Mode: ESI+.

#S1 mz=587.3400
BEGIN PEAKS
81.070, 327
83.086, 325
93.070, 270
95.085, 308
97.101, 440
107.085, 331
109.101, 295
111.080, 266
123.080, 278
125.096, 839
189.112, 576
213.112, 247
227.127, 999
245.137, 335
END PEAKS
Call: Composition C30H51O11+; not identified further. This ion alone may not settle the call. Elutes at 4.9 min.
Peak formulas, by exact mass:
  81.070 C6H9+
  83.086 C6H11+
  93.070 C7H9+
  95.085 C7H11+
  97.101 C7H13+
  107.085 C8H11+
  109.101 C8H13+
  111.080 C7H11O+
  189.112 C9H17O4+
  213.112 C11H17O4+
  227.127 C12H19O4+
  245.137 C12H21O5+

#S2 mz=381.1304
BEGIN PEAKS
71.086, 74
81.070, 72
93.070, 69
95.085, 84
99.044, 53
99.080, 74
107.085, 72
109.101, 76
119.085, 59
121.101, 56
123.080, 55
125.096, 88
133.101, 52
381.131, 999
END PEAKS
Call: Likely formula C20H22O6 ([M+Na]+, ion C20H22NaO6+). Elutes at 5.0 min.
Peak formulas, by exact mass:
  71.086 C5H11+
  81.070 C6H9+
  93.070 C7H9+
  95.085 C7H11+
  99.044 C5H7O2+
  99.080 C6H11O+
  107.085 C8H11+
  109.101 C8H13+
  119.085 C9H11+
  133.101 C10H13+
  381.131 C20H22NaO6+ precursor
Possible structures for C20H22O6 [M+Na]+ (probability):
  0.28 pinoresinol, COc1cc(C2OCC3C(c4ccc(O)c(OC)c4)OCC23)ccc1O
  0.72 not listed

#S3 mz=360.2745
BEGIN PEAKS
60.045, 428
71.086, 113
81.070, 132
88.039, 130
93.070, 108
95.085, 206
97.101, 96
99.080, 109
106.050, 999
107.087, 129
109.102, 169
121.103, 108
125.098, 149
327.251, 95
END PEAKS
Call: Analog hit: FA 16:1 amide of serine | [M+H]+ | delta +18.0106 | +H2O. Ion formula C19H38NO5+. The formula is firmer than the structure. Elutes at 5.0 min.
Peak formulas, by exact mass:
  60.045 C2H6NO+
  71.086 C5H11+
  81.070 C6H9+
  88.039 C3H6NO2+
  93.070 C7H9+
  95.085 C7H11+
  97.101 C7H13+
  99.080 C6H11O+
  106.050 C3H8NO3+
  107.087 C8H11+
  109.102 C8H13+

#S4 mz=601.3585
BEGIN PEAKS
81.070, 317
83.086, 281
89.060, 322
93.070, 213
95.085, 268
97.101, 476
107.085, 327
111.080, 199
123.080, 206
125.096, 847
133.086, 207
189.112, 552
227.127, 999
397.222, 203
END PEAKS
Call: Composition C31H53O11+; not identified further. This ion alone may not settle the call. Elutes at 5.0 min.
Peak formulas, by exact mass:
  81.070 C6H9+
  83.086 C6H11+
  89.060 C4H9O2+
  93.070 C7H9+
  95.085 C7H11+
  97.101 C7H13+
  107.085 C8H11+
  111.080 C7H11O+
  133.086 C6H13O3+
  189.112 C9H17O4+
  227.127 C12H19O4+
  397.222 C21H33O7+

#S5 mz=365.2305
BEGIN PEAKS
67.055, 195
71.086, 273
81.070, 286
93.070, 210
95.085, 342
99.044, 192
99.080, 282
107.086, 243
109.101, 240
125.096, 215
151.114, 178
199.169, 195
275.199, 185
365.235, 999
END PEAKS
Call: Formula only (level 4): ion C21H33O5+; adduct uncertain. Elutes at 5.0 min.
Peak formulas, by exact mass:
  67.055 C5H7+
  71.086 C5H11+
  81.070 C6H9+
  93.070 C7H9+
  95.085 C7H11+
  99.044 C5H7O2+
  99.080 C6H11O+
  107.086 C8H11+
  109.101 C8H13+
  199.169 C12H23O2+
  275.199 C18H27O2+
  365.235 C21H33O5+ precursor

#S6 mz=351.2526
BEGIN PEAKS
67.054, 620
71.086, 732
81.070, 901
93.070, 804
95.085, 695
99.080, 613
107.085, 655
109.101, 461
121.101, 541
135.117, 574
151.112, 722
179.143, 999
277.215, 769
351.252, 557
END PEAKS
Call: Composition C21H35O4+; not identified further. Elutes at 5.0 min.
Peak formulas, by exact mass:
  67.054 C5H7+
  71.086 C5H11+
  81.070 C6H9+
  93.070 C7H9+
  95.085 C7H11+
  99.080 C6H11O+
  107.085 C8H11+
  109.101 C8H13+
  135.117 C10H15+
  151.112 C10H15O+
  179.143 C12H19O+
  277.215 C18H29O2+
  351.252 C21H35O4+ precursor

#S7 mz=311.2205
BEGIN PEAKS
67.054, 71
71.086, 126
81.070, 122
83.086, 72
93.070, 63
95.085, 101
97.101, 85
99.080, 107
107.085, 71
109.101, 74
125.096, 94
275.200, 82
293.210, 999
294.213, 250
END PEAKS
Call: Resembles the [M+H-H2O]+ spectrum of 8-hydroxy-8-(3-octyloxiran-2-yl)octanoic acid (CCCCCCCCC1OC1C(O)CCCCCCC(=O)O, m/z 297.2424); the precursor differs by +O -H2. That gives C18H31O4+. The scaffold is a hypothesis. Elutes at 5.1 min.
Peak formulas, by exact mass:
  67.054 C5H7+
  71.086 C5H11+
  81.070 C6H9+
  83.086 C6H11+
  93.070 C7H9+
  95.085 C7H11+
  97.101 C7H13+
  99.080 C6H11O+
  107.085 C8H11+
  109.101 C8H13+
  275.200 C18H27O2+
  293.210 C18H29O3+

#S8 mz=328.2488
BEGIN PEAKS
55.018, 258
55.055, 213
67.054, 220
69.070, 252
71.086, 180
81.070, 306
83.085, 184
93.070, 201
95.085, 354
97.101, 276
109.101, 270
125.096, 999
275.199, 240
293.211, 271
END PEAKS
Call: Likely formula C18H30O4 ([M+NH4]+, ion C18H34NO4+). Elutes at 5.1 min.
Peak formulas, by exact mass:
  55.018 C3H3O+
  55.055 C4H7+
  67.054 C5H7+
  69.070 C5H9+
  71.086 C5H11+
  81.070 C6H9+
  83.085 C6H11+
  93.070 C7H9+
  95.085 C7H11+
  97.101 C7H13+
  109.101 C8H13+
  275.199 C18H27O2+
  293.211 C18H29O3+

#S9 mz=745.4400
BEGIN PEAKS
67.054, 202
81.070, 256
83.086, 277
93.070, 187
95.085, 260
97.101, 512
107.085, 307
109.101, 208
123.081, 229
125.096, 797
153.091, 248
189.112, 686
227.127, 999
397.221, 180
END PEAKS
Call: Likely formula C38H64O14 ([M+H]+, ion C38H65O14+). Elutes at 5.1 min.
Peak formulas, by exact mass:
  67.054 C5H7+
  81.070 C6H9+
  83.086 C6H11+
  93.070 C7H9+
  95.085 C7H11+
  97.101 C7H13+
  107.085 C8H11+
  109.101 C8H13+
  153.091 C9H13O2+
  189.112 C9H17O4+
  227.127 C12H19O4+
  397.221 C21H33O7+

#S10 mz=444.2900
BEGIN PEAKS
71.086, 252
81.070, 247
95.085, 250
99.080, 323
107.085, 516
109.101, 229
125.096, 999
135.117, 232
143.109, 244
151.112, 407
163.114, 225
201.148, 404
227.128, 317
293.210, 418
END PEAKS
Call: Likely formula C23H38O7 ([M+NH4]+, ion C23H42NO7+). Elutes at 5.2 min.
Peak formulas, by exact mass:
  71.086 C5H11+
  81.070 C6H9+
  95.085 C7H11+
  99.080 C6H11O+
  107.085 C8H11+
  109.101 C8H13+
  135.117 C10H15+
  151.112 C10H15O+
  201.148 C11H21O3+
  227.128 C12H19O4+
  293.210 C18H29O3+

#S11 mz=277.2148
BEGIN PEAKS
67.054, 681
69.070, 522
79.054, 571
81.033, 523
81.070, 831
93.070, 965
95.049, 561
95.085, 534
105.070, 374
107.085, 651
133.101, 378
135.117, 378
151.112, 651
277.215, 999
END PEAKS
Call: Composition C18H29O2+; not identified further. Elutes at 5.2 min.
Peak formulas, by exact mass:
  67.054 C5H7+
  69.070 C5H9+
  79.054 C6H7+
  81.033 C5H5O+
  81.070 C6H9+
  93.070 C7H9+
  95.049 C6H7O+
  95.085 C7H11+
  105.070 C8H9+
  107.085 C8H11+
  133.101 C10H13+
  135.117 C10H15+
  151.112 C10H15O+
  277.215 C18H29O2+ precursor

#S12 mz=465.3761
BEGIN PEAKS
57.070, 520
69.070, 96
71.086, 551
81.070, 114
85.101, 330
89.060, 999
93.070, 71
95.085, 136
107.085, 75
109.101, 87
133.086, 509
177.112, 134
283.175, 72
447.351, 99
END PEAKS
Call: Likely formula C25H52O7 ([M+H]+, ion C25H53O7+). Elutes at 5.4 min.
Peak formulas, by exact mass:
  57.070 C4H9+
  69.070 C5H9+
  71.086 C5H11+
  81.070 C6H9+
  85.101 C6H13+
  93.070 C7H9+
  95.085 C7H11+
  107.085 C8H11+
  109.101 C8H13+
  283.175 C12H27O7+
Possible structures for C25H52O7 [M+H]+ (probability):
  0.30 CCCCCCCCCCCCCOCCOCCOCCOCCOCCOCCO
  0.12 CC(C)CCCCCCCCCCOCCOCCOCCOCCOCCOCCO
  0.58 not listed

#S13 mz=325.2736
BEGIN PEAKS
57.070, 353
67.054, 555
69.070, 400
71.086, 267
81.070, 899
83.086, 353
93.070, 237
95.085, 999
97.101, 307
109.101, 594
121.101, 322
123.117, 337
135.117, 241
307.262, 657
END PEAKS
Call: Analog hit: FA 16:1 | [M+H-H2O]+ | delta +88.0524 | +C4H8O2. Ion formula C20H37O3+. The scaffold is a hypothesis. Elutes at 5.5 min.
Peak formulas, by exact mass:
  57.070 C4H9+
  67.054 C5H7+
  69.070 C5H9+
  71.086 C5H11+
  81.070 C6H9+
  83.086 C6H11+
  93.070 C7H9+
  95.085 C7H11+
  97.101 C7H13+
  109.101 C8H13+
  123.117 C9H15+
  135.117 C10H15+
  307.262 C20H35O2+

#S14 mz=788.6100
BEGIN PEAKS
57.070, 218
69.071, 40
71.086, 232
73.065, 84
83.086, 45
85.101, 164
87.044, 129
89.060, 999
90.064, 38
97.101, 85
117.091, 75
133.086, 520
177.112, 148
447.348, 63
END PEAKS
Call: Likely formula C40H82O13 ([M+NH4]+, ion C40H86NO13+). Elutes at 5.8 min.
Peak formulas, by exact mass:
  57.070 C4H9+
  69.071 C5H9+
  71.086 C5H11+
  73.065 C4H9O+
  83.086 C6H11+
  85.101 C6H13+
  87.044 C4H7O2+
  89.060 C4H9O2+
  97.101 C7H13+
  117.091 C6H13O2+
  133.086 C6H13O3+
  177.112 C8H17O4+
Possible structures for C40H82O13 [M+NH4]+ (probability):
  0.30 CCCCCCCCCCCCCCCCOCCOCCOCCOCCOCCOCCOCCOCCOCCOCCOCCOCCO
  0.70 not listed

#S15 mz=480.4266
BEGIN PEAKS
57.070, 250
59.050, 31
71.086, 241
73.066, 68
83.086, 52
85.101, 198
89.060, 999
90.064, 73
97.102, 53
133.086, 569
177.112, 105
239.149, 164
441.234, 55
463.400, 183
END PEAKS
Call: Likely formula C26H54O6 ([M+NH4]+, ion C26H58NO6+). Likely class: Organooxygen compounds. Elutes at 5.8 min.
Peak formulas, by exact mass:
  57.070 C4H9+
  71.086 C5H11+
  73.066 C4H9O+
  83.086 C6H11+
  85.101 C6H13+
  97.102 C7H13+
  239.149 C10H23O6+
  463.400 C26H55O6+
Possible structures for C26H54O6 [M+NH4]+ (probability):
  0.48 2-[2-[2-[2-(2-hexadecoxyethoxy)ethoxy]ethoxy]ethoxy]ethanol, CCCCCCCCCCCCCCCCOCCOCCOCCOCCOCCO
  0.52 not listed

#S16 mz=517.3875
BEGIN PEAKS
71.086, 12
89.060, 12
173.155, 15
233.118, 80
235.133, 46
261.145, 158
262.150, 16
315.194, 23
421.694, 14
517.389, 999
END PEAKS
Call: Likely formula C30H54O5 ([M+Na]+, ion C30H54NaO5+). Elutes at 6.0 min.
Peak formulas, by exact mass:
  71.086 C5H11+
  173.155 C10H21O2+
  233.118 C14H17O3+
  261.145 C14H22NaO3+
  315.194 C18H28NaO3+
  517.389 C30H54NaO5+ precursor

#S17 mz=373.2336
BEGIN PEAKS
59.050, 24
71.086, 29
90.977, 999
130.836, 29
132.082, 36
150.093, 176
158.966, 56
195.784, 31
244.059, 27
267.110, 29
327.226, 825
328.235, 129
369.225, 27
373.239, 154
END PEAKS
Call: No confident match or formula. Elutes at 6.0 min.

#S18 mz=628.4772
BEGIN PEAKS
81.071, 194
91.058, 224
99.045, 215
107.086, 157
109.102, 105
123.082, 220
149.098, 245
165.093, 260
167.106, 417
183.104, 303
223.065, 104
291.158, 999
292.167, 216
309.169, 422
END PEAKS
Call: Composition C35H66NO8+; not identified further. Elutes at 6.0 min.
Peak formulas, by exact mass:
  81.071 C6H9+
  99.045 C5H7O2+
  107.086 C8H11+
  109.102 C8H13+
  167.106 C10H15O2+
  291.158 C17H23O4+
  309.169 C17H25O5+

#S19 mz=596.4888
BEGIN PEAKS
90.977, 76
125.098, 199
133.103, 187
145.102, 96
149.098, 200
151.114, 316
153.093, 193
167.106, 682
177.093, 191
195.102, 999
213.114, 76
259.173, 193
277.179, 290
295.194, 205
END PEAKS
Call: Composition C35H66NO6+; not identified further. Elutes at 6.3 min.
Peak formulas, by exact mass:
  145.102 C11H13+
  167.106 C10H15O2+
  195.102 C11H15O3+
  277.179 C17H25O3+

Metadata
Species: Homo sapiens
MS platform: Q Exactive
Preparation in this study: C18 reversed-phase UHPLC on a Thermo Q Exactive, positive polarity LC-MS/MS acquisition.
Method: C18 RP-UHPLC, positive mode, Q Exactive
Material: feces
Dataset: ONR HumanStudy
MassIVE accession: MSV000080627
